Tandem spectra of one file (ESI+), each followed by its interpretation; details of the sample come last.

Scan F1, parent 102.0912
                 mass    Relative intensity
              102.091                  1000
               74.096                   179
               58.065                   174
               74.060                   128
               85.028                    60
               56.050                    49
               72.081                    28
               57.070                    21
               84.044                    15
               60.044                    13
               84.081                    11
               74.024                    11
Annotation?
Composition C5H12NO+; not identified further. tR 16.9 min.
Peak assignments: m/z 56.050 C3H6N+; m/z 57.070 C4H9+; m/z 58.065 C3H8N+; m/z 60.044 C2H6NO+; m/z 72.081 C4H10N+; m/z 74.060 C3H8NO+; m/z 74.096 C4H12N+; m/z 84.081 C5H10N+; m/z 102.091 C5H12NO+ precursor

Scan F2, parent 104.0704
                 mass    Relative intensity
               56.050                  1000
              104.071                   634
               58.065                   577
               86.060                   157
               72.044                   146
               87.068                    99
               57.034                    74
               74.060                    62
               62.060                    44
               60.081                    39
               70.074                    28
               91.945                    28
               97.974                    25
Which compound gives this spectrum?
Composition C4H10NO2+; not identified further. tR 17.0 min.
Peak assignments: m/z 56.050 C3H6N+; m/z 57.034 C3H5O+; m/z 58.065 C3H8N+; m/z 62.060 C2H8NO+; m/z 72.044 C3H6NO+; m/z 74.060 C3H8NO+; m/z 86.060 C4H8NO+; m/z 104.071 C4H10NO2+ precursor

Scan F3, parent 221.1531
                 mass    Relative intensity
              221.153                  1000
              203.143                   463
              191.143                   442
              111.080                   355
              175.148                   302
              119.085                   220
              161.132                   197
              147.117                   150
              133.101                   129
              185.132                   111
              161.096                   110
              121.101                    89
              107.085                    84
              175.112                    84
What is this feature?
Composition C14H21O2+; not identified further. tR 17.1 min.
Peak assignments: m/z 107.085 C8H11+; m/z 111.080 C7H11O+; m/z 119.085 C9H11+; m/z 121.101 C9H13+; m/z 133.101 C10H13+; m/z 147.117 C11H15+; m/z 161.096 C11H13O+; m/z 161.132 C12H17+; m/z 175.112 C12H15O+; m/z 175.148 C13H19+; m/z 185.132 C14H17+; m/z 191.143 C13H19O+; m/z 203.143 C14H19O+; m/z 221.153 C14H21O2+ precursor

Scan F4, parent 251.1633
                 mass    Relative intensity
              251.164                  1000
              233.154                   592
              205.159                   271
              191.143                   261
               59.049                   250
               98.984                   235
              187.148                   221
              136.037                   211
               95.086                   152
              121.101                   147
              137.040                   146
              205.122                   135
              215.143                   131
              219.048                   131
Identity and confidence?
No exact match. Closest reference: parthenolide, C=C1C(=O)OC2C1CCC(C)=CCCC1(C)OC21 ([M+H]+ 249.1485), shifted by +2.0157 (+H2). Ion C15H23O3+, neutral C15H22O3. The scaffold is a hypothesis. tR 17.0 min.
Peak assignments: m/z 95.086 C7H11+; m/z 121.101 C9H13+; m/z 187.148 C14H19+; m/z 191.143 C13H19O+; m/z 205.122 C13H17O2+; m/z 205.159 C14H21O+; m/z 215.143 C15H19O+; m/z 233.154 C15H21O2+; m/z 251.164 C15H23O3+ precursor

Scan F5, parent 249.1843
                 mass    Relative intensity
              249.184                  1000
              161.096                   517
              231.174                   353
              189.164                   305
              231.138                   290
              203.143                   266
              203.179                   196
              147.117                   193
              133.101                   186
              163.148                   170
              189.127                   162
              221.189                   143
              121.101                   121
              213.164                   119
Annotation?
Ion C16H25O2+, likely [M+H]+ of C16H24O2; structure open. tR 17.0 min.
Peak assignments: m/z 121.101 C9H13+; m/z 133.101 C10H13+; m/z 147.117 C11H15+; m/z 161.096 C11H13O+; m/z 163.148 C12H19+; m/z 189.127 C13H17O+; m/z 189.164 C14H21+; m/z 203.143 C14H19O+; m/z 203.179 C15H23+; m/z 213.164 C16H21+; m/z 221.189 C15H25O+; m/z 231.174 C16H23O+; m/z 249.184 C16H25O2+ precursor

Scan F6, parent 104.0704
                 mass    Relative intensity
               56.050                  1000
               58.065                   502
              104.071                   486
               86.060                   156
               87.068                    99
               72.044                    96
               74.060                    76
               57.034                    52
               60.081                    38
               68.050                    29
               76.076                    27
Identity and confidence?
Composition C4H10NO2+; not identified further. May be an in-source fragment. tR 16.8 min.
Peak assignments: m/z 56.050 C3H6N+; m/z 57.034 C3H5O+; m/z 58.065 C3H8N+; m/z 72.044 C3H6NO+; m/z 74.060 C3H8NO+; m/z 86.060 C4H8NO+; m/z 104.071 C4H10NO2+ precursor

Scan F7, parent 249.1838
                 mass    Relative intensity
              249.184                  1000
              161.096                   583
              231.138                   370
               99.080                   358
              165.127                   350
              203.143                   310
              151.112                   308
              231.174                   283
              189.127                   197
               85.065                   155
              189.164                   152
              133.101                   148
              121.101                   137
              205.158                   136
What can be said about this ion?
Composition C16H25O2+; not identified further. tR 16.8 min.
Peak assignments: m/z 85.065 C5H9O+; m/z 99.080 C6H11O+; m/z 121.101 C9H13+; m/z 133.101 C10H13+; m/z 151.112 C10H15O+; m/z 161.096 C11H13O+; m/z 165.127 C11H17O+; m/z 189.127 C13H17O+; m/z 189.164 C14H21+; m/z 203.143 C14H19O+; m/z 205.158 C14H21O+; m/z 231.174 C16H23O+; m/z 249.184 C16H25O2+ precursor

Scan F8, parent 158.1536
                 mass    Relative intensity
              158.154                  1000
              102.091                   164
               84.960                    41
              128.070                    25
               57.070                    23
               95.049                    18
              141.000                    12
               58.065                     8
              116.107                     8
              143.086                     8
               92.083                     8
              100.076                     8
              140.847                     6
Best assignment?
Ion C9H20NO+, likely [M+H]+ of C9H19NO; structure open. tR 17.0 min.
Peak assignments: m/z 57.070 C4H9+; m/z 58.065 C3H8N+; m/z 100.076 C5H10NO+; m/z 102.091 C5H12NO+; m/z 116.107 C6H14NO+; m/z 158.154 C9H20NO+ precursor

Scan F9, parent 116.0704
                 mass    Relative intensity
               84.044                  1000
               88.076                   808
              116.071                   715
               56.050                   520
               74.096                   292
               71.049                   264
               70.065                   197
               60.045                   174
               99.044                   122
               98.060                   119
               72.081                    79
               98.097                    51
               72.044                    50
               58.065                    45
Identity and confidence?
Composition C5H10NO2+; not identified further. tR 17.0 min.
Peak assignments: m/z 56.050 C3H6N+; m/z 58.065 C3H8N+; m/z 60.045 C2H6NO+; m/z 70.065 C4H8N+; m/z 71.049 C4H7O+; m/z 72.044 C3H6NO+; m/z 72.081 C4H10N+; m/z 84.044 C4H6NO+; m/z 88.076 C4H10NO+; m/z 98.060 C5H8NO+; m/z 99.044 C5H7O2+; m/z 116.071 C5H10NO2+ precursor

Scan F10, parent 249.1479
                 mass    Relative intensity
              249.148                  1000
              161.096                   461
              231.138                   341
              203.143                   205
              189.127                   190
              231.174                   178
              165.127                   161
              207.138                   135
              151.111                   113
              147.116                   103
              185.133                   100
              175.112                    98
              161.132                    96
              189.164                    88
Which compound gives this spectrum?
Composition C15H21O3+; not identified further. Likely class: Prenol lipids. tR 16.9 min.
Peak assignments: m/z 147.116 C11H15+; m/z 151.111 C10H15O+; m/z 161.096 C11H13O+; m/z 161.132 C12H17+; m/z 165.127 C11H17O+; m/z 175.112 C12H15O+; m/z 185.133 C14H17+; m/z 189.127 C13H17O+; m/z 203.143 C14H19O+; m/z 207.138 C13H19O2+; m/z 231.138 C15H19O2+; m/z 249.148 C15H21O3+ precursor

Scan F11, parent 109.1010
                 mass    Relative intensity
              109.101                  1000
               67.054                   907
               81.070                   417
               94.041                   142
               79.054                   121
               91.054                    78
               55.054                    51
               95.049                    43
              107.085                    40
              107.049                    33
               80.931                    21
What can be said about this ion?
Composition C8H13+; not identified further. tR 17.0 min.
Peak assignments: m/z 55.054 C4H7+; m/z 67.054 C5H7+; m/z 79.054 C6H7+; m/z 81.070 C6H9+; m/z 109.101 C8H13+ precursor

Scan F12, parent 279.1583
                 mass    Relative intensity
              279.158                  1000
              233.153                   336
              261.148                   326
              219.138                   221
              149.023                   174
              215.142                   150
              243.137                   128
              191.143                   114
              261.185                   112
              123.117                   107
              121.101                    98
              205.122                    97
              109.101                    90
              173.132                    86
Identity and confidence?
Composition C16H23O4+; not identified further. tR 16.8 min.
Peak assignments: m/z 109.101 C8H13+; m/z 121.101 C9H13+; m/z 123.117 C9H15+; m/z 149.023 C8H5O3+; m/z 173.132 C13H17+; m/z 191.143 C13H19O+; m/z 205.122 C13H17O2+; m/z 215.142 C15H19O+; m/z 219.138 C14H19O2+; m/z 233.153 C15H21O2+; m/z 243.137 C16H19O2+; m/z 261.148 C16H21O3+; m/z 279.158 C16H23O4+ precursor

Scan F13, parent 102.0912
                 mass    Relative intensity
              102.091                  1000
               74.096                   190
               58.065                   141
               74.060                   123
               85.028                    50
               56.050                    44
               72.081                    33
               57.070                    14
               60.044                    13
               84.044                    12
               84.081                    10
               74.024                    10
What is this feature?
Composition C5H12NO+; not identified further. tR 16.7 min.
Peak assignments: m/z 56.050 C3H6N+; m/z 57.070 C4H9+; m/z 58.065 C3H8N+; m/z 60.044 C2H6NO+; m/z 72.081 C4H10N+; m/z 74.060 C3H8NO+; m/z 74.096 C4H12N+; m/z 84.081 C5H10N+; m/z 102.091 C5H12NO+ precursor

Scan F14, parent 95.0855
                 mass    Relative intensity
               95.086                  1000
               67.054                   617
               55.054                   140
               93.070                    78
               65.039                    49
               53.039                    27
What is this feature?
Composition C7H11+; not identified further. tR 16.9 min.
Peak assignments: m/z 53.039 C4H5+; m/z 55.054 C4H7+; m/z 65.039 C5H5+; m/z 67.054 C5H7+; m/z 95.086 C7H11+ precursor

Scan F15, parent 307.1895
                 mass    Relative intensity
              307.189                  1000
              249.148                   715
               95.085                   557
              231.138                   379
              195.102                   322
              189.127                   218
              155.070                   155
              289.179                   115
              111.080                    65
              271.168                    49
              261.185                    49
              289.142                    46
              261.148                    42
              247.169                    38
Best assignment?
Composition C18H27O4+; not identified further. tR 16.8 min.
Peak assignments: m/z 95.085 C7H11+; m/z 111.080 C7H11O+; m/z 155.070 C8H11O3+; m/z 189.127 C13H17O+; m/z 195.102 C11H15O3+; m/z 231.138 C15H19O2+; m/z 247.169 C16H23O2+; m/z 249.148 C15H21O3+; m/z 261.148 C16H21O3+; m/z 261.185 C17H25O2+; m/z 271.168 C18H23O2+; m/z 289.179 C18H25O3+; m/z 307.189 C18H27O4+ precursor

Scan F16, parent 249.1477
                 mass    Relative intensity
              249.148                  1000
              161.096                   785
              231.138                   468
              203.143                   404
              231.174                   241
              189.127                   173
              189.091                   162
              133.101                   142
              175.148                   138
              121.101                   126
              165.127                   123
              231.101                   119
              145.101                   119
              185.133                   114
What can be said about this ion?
Ion C15H21O3+, likely [M+H]+ of C15H20O3; structure open. Likely class: Prenol lipids. tR 16.7 min.
Peak assignments: m/z 121.101 C9H13+; m/z 133.101 C10H13+; m/z 145.101 C11H13+; m/z 161.096 C11H13O+; m/z 165.127 C11H17O+; m/z 175.148 C13H19+; m/z 185.133 C14H17+; m/z 189.091 C12H13O2+; m/z 189.127 C13H17O+; m/z 203.143 C14H19O+; m/z 231.138 C15H19O2+; m/z 249.148 C15H21O3+ precursor

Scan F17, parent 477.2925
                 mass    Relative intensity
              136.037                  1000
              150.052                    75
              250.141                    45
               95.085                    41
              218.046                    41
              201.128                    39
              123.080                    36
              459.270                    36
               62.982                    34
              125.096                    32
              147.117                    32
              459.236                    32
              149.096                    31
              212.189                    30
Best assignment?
Unassigned. tR 17.0 min.

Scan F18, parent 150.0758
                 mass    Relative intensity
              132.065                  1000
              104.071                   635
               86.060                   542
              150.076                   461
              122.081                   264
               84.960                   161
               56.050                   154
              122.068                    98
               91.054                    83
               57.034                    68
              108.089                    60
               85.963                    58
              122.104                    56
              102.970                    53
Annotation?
Ion C5H12NO4+, likely [M+H]+ of C5H11NO4; structure open. Likely class: Carboxylic acids and derivatives. tR 16.8 min.
Candidates for C5H11NO4 [M+H]+, with the chance of each: N-[1,3-dihydroxy-2-(hydroxymethyl)propan-2-yl]formamide, O=CNC(CO)(CO)CO (0.48); N-(2,3,4-trihydroxybutyl)formamide, O=CNCC(O)C(O)CO (0.10); something else (0.42)
Peak assignments: m/z 56.050 C3H6N+; m/z 57.034 C3H5O+; m/z 86.060 C4H8NO+; m/z 104.071 C4H10NO2+; m/z 122.081 C4H12NO3+; m/z 132.065 C5H10NO3+; m/z 150.076 C5H12NO4+ precursor

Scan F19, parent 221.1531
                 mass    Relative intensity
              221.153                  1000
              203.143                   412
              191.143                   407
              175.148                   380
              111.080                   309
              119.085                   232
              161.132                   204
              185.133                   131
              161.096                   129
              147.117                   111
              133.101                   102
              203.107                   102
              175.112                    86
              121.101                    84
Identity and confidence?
Composition C14H21O2+; not identified further. tR 16.9 min.
Peak assignments: m/z 111.080 C7H11O+; m/z 119.085 C9H11+; m/z 121.101 C9H13+; m/z 133.101 C10H13+; m/z 147.117 C11H15+; m/z 161.096 C11H13O+; m/z 161.132 C12H17+; m/z 175.112 C12H15O+; m/z 175.148 C13H19+; m/z 185.133 C14H17+; m/z 191.143 C13H19O+; m/z 203.143 C14H19O+; m/z 221.153 C14H21O2+ precursor

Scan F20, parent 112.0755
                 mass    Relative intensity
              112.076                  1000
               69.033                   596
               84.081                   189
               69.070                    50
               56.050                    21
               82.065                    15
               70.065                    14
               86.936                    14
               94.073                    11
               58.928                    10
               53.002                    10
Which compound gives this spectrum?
Composition C6H10NO+; not identified further. Likely class: Pyrrolidines. tR 16.9 min.
Peak assignments: m/z 69.033 C4H5O+; m/z 69.070 C5H9+; m/z 84.081 C5H10N+; m/z 112.076 C6H10NO+ precursor

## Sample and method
Acquired on: Q Exactive HF
Sample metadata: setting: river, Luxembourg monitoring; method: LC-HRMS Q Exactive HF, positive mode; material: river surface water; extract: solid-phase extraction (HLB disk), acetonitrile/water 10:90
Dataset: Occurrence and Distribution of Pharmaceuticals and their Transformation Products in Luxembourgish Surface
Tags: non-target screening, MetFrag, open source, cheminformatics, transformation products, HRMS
